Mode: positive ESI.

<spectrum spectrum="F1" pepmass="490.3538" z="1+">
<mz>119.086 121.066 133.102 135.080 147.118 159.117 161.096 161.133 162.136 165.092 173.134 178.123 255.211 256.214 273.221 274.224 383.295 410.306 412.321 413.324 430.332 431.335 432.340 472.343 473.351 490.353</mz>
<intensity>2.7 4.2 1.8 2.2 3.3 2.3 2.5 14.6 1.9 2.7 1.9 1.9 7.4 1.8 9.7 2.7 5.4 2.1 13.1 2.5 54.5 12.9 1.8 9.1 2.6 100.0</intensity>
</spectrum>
Main product ions: 430.332 C27H44NO3+, 161.133 C12H17+. C29H48NO5+; most likely C29H47NO5 as [M+H]+. No structure assigned. Estimated probability 0.93. Elutes at 3.4 min.
Ranked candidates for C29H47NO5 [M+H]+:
- 0.15 CC(=O)OC1CC(CO)CNC12OC1CC3C4CCC5CC(O)CCC5(C)C4CCC3(C)C1C2C (in silico)
- 0.03 CC(=O)OC1CCC2(C)C(CCC3C2CCC2(C)C3CC3OC4(NCC(CO)CC4O)C(C)C32)C1 (in silico)
- 0.82 not listed

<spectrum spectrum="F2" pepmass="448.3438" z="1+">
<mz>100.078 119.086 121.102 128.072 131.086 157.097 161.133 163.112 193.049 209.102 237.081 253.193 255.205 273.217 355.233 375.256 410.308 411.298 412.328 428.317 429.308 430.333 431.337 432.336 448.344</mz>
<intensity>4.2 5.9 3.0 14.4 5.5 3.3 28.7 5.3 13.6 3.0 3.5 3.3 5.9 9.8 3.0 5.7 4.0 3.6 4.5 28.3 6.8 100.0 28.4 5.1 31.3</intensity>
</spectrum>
Fragments: 430.333 C27H44NO3+, 161.133 C12H17+, 128.072 C6H10NO2+. The ion is C27H46NO4+. Likely class: Steroids and steroid derivatives. Estimated probability 1.00. Elutes at 3.1 min.

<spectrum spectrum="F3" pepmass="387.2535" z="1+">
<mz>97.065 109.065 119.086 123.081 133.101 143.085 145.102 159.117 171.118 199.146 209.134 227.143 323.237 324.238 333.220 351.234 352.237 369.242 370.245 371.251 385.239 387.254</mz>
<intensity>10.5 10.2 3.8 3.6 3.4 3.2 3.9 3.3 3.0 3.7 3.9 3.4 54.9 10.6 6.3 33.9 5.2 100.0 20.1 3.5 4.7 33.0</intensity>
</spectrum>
Peaks explained: 369.242 C24H33O3+, 323.237 C23H31O+. The ion is C24H35O4+. Likely class: Steroids and steroid derivatives. Estimated probability 1.00. Elutes at 3.5 min.

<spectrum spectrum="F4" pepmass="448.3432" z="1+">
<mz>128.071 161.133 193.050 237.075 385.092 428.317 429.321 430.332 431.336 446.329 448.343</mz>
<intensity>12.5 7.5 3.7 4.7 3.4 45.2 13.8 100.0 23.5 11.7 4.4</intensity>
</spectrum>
The ion is C27H46NO4+. Likely class: Steroids and steroid derivatives. Estimated probability 1.00. Elutes at 3.1 min.

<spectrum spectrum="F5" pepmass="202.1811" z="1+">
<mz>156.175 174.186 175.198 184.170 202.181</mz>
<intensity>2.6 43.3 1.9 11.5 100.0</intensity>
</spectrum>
C11H24NO2+; most likely C11H23NO2 as [M+H]+. No structure assigned. Estimated probability 0.96. Elutes at 3.2 min.
Ranked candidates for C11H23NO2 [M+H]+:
- 0.18 CCCCCCCCN(C=O)CCO (in silico)
- 0.82 not listed

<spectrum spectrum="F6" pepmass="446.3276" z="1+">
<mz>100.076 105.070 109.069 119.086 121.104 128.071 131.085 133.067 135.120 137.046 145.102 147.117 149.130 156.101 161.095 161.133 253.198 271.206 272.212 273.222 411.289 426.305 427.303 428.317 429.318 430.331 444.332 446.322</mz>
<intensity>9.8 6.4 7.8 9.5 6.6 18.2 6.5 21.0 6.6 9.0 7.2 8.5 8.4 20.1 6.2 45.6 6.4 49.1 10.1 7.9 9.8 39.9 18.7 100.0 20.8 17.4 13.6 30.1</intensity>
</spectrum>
The ion is C27H44NO4+. Estimated probability 1.00. Elutes at 3.3 min.

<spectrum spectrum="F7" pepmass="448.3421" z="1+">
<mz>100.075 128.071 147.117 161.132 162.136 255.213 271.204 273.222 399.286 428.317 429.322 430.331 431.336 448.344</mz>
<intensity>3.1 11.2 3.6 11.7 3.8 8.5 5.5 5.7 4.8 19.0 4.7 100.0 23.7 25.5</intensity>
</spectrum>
Peaks explained: 430.331 C27H44NO3+, 255.213 C19H27+, 161.132 C12H17+, 128.071 C6H10NO2+. The ion is C27H46NO4+. Estimated probability 1.00. Elutes at 3.1 min.

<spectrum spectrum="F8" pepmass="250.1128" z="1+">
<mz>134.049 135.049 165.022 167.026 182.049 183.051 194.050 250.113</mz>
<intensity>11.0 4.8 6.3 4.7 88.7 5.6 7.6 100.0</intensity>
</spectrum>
C11H16N5S+; most likely C11H15N5S as [M+H]+. No structure assigned. Likely class: Imidazopyrimidines. Estimated probability 0.96. Elutes at 3.1 min.
Ranked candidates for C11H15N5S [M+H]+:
- 0.34 N-(3-methylbut-2-enyl)-2-methylsulfanyl-7H-purin-6-amine, CSc1nc(NCC=C(C)C)c2[nH]cnc2n1
- 0.66 not listed

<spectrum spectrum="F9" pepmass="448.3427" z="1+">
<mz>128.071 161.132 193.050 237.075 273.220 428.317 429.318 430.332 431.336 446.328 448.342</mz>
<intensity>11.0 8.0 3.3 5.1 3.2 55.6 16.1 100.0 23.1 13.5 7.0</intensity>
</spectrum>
Peaks explained: 430.332 C27H44NO3+, 128.071 C6H10NO2+. The ion is C27H46NO4+. Estimated probability 1.00. Elutes at 3.2 min.

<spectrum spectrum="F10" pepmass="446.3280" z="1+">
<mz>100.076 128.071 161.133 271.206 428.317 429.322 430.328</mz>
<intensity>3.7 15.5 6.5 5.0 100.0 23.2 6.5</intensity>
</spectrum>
The ion is C27H44NO4+. Estimated probability 1.00. Elutes at 3.2 min.

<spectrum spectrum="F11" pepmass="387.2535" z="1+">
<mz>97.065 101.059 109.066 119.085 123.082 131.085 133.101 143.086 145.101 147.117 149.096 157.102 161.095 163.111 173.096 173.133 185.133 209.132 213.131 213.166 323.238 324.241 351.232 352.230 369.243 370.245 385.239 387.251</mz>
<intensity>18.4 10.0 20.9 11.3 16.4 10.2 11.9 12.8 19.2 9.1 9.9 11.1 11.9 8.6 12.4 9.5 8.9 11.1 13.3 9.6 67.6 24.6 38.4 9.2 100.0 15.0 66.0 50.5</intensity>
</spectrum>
The ion is C24H35O4+. Estimated probability 1.00. Elutes at 3.4 min.

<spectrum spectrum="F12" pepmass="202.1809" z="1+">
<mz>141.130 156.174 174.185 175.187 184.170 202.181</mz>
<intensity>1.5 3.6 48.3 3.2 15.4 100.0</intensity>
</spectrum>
C11H24NO2+; most likely C11H23NO2 as [M+H]+. No structure assigned. Estimated probability 0.97. Elutes at 3.2 min.
Ranked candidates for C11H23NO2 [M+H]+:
- 0.18 CCCCCCCCN(C=O)CCO (in silico)
- 0.82 not listed

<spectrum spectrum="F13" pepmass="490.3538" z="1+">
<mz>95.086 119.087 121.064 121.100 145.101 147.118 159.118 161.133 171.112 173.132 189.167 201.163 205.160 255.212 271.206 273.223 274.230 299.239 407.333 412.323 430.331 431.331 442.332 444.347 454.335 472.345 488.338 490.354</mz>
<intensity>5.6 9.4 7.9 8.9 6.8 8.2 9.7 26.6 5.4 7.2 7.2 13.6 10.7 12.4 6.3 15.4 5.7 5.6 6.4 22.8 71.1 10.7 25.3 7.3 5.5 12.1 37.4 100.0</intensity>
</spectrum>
The ion is C29H48NO5+. Estimated probability 0.95. Elutes at 3.5 min.

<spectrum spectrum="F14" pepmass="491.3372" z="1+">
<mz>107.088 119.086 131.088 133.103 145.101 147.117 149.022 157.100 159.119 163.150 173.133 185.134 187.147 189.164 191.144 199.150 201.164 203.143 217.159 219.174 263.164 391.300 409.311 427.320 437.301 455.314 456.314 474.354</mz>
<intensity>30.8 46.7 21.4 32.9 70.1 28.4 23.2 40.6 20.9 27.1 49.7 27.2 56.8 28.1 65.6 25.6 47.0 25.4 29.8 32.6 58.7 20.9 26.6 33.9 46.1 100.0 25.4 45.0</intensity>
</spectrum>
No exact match. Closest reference: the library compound, CC1CCC2(C(=O)O)CCC3(C)C(=CCC4C5(C)C(O)C(O)C(O)C(C)(C)C5CCC43C)C2C1(C)O ([M+H]+ 505.3524), shifted by -14.0157 (-CH2). Ion C29H47O6+, neutral C29H46O6. The scaffold is a hypothesis. Elutes at 3.0 min.

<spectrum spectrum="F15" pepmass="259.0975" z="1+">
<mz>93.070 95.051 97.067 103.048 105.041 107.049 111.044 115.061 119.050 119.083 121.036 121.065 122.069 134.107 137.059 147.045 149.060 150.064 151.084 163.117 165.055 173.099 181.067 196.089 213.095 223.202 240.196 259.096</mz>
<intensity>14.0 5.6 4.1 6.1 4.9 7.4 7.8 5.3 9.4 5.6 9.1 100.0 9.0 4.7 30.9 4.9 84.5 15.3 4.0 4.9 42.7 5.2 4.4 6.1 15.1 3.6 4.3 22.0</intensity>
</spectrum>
O-Desmethylangolensin, CC(C(=O)c1ccc(O)cc1O)c1ccc(O)cc1; C15H14O4, [M+H]+. No standard was run. Likely class: Stilbenes. Estimated probability 0.93. Elutes at 3.3 min.
Ranked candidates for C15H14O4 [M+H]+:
- 0.93 O-Desmethylangolensin, CC(C(=O)c1ccc(O)cc1O)c1ccc(O)cc1
- 0.07 not listed

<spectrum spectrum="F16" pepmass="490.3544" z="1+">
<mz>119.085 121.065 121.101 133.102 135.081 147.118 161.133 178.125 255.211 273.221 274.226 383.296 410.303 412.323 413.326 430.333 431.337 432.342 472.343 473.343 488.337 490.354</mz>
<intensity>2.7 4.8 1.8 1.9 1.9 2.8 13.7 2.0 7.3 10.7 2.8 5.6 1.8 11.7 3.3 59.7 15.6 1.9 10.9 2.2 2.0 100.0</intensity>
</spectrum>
C29H48NO5+; most likely C29H47NO5 as [M+H]+. No structure assigned. Estimated probability 0.94. Elutes at 3.4 min.
Ranked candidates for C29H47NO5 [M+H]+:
- 0.15 CC(=O)OC1CC(CO)CNC12OC1CC3C4CCC5CC(O)CCC5(C)C4CCC3(C)C1C2C (in silico)
- 0.03 CC(=O)OC1CCC2(C)C(CCC3C2CCC2(C)C3CC3OC4(NCC(CO)CC4O)C(C)C32)C1 (in silico)
- 0.82 not listed

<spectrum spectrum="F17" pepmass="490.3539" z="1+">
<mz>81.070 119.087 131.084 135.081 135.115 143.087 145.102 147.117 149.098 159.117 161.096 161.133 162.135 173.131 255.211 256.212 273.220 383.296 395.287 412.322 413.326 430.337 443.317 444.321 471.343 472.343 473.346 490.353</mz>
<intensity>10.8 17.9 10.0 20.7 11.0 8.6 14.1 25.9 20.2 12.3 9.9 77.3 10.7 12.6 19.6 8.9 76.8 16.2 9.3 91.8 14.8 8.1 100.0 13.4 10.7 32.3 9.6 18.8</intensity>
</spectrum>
The ion is C29H48NO5+. Estimated probability 0.97. Elutes at 3.3 min.

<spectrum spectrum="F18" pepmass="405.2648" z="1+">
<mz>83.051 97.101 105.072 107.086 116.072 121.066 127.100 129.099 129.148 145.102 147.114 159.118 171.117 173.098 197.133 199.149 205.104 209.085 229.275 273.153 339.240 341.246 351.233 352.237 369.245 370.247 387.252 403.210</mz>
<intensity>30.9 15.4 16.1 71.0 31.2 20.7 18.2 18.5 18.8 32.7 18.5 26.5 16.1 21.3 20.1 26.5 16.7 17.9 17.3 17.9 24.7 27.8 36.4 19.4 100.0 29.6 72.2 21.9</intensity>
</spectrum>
Fragments: 387.252 C24H35O4+, 369.245 C24H33O3+, 351.233 C24H31O2+, 107.086 C8H11+. The ion is C24H37O5+. Estimated probability 0.92. Elutes at 3.0 min.
Ranked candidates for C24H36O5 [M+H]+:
- 0.15 2beta,3beta-Dihydroxy-6-oxo-5alpha-chol-7-en-24-oic acid, CC(CCC(=O)O)C1CCC2C3=CC(=O)C4CC(O)C(O)CC4(C)C3CCC21C
- 0.03 3alpha-Hydroxy-11,12-dioxo-5beta-cholan-24-oic Acid, CC(CCC(=O)O)C1CCC2C3CCC4CC(O)CCC4(C)C3C(=O)C(=O)C12C
- 0.82 not listed

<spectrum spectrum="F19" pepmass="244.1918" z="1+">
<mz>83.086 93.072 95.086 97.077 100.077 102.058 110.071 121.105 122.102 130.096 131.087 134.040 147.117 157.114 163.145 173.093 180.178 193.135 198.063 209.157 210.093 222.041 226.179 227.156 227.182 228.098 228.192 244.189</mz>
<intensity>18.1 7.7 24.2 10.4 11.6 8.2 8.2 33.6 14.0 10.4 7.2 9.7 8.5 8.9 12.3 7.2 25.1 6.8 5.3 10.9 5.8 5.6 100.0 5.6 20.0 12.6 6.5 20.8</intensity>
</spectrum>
Assigned ions: 226.179 C13H24NO2+, 95.086 C7H11+. C13H26NO3+; most likely C13H25NO3 as [M+H]+. No structure assigned. Estimated probability 0.97. Elutes at 3.1 min.
Ranked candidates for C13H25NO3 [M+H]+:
- 0.32 N-Undecanoylglycine, CCCCCCCCCCC(=O)NCC(=O)O
- 0.68 not listed

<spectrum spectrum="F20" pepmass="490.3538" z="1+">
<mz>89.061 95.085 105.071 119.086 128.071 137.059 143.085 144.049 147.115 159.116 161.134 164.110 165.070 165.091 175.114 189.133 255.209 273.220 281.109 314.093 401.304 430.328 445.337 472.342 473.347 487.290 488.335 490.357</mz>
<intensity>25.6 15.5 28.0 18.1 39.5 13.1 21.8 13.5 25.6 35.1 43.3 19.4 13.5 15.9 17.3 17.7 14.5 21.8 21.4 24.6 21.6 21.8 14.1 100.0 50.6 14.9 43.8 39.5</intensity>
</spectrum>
Assigned ions: 472.342 C29H46NO4+, 161.134 C12H17+, 128.071 C6H10NO2+. Ion formula probably C29H48NO5+. Estimated probability 0.83. Elutes at 3.2 min.

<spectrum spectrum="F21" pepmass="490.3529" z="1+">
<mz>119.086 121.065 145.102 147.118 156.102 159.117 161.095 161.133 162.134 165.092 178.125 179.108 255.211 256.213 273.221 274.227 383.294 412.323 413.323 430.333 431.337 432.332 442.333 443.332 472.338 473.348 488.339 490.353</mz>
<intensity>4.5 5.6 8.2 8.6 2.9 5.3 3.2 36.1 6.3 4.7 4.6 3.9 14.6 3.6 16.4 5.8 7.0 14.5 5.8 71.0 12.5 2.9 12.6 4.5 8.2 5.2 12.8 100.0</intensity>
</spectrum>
Fragments: 430.333 C27H44NO3+, 273.221 C19H29O+, 161.133 C12H17+. The ion is C29H48NO5+. Estimated probability 1.00. Elutes at 3.4 min.

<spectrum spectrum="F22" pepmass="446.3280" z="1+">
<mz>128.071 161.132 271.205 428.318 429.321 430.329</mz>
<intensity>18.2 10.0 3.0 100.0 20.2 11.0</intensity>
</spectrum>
Fragments: 428.318 C27H42NO3+, 161.132 C12H17+, 128.071 C6H10NO2+. The ion is C27H44NO4+. Estimated probability 1.00. Elutes at 3.2 min.

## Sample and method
Organism: Homo sapiens
Mass spectrometer: maXis
Study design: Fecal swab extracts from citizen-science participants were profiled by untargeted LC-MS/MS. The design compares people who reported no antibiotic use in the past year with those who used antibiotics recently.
Material: feces (swab extract)
Extract: 90% ethanol
Method: RP C18 LC-MS/MS positive, maXis qTOF
Study: AMG 500 antibiotics 09222016
Tags: Fecal, American Gut, antibiotic
Repository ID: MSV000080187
